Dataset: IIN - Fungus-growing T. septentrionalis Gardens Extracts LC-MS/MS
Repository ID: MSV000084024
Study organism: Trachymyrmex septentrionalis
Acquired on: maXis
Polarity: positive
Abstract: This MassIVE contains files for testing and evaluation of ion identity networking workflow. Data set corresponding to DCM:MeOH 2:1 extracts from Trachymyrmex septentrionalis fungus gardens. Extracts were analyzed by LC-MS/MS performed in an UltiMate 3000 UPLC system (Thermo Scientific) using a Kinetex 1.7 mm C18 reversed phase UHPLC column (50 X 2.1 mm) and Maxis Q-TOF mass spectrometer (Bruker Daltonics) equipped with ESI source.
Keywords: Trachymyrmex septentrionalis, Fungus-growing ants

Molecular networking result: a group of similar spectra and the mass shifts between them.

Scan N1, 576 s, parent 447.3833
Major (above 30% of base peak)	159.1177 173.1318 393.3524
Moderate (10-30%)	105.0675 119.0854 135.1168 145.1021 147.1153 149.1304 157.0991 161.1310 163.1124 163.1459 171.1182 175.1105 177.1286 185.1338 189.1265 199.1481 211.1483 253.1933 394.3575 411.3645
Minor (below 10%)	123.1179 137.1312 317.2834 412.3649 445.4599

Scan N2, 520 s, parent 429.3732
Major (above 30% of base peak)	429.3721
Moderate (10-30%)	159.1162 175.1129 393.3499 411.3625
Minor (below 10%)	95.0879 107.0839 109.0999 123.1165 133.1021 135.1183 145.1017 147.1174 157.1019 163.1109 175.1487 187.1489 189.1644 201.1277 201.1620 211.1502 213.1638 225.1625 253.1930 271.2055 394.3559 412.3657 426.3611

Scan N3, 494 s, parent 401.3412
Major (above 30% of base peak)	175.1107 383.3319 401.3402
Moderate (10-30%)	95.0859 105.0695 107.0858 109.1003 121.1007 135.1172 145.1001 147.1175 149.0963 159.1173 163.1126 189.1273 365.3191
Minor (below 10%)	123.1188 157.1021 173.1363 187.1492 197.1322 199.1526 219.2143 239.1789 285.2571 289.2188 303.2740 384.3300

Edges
N2 - N3: 28.0321 (+C2H4)
N1 - N2: 18.0101 (+H2O)

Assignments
N3: Level 3: C27H44O2 | [M+H]+ | 7-Oxocholesterol or isomer | CC(C)CCCC(C)C1CCC2C3C(=O)C=C4CC(O)CCC4(C)C3CCC12C Alternative with the same formula: Calcidiol (C=C1CCC(O)CC1=CC=C1CCCC2(C)C1CCC2C(C)CCCC(C)(C)O). Class: Lipids and lipid-like molecules / Steroids and steroid derivatives.
N2: Ion C29H49O2+, likely [M+H]+ of C29H48O2; structure open. Class: Steroids and steroid derivatives.
N1: Ion C29H51O3+, likely [M+H]+ of C29H50O3; structure open. Class: Steroids and steroid derivatives.
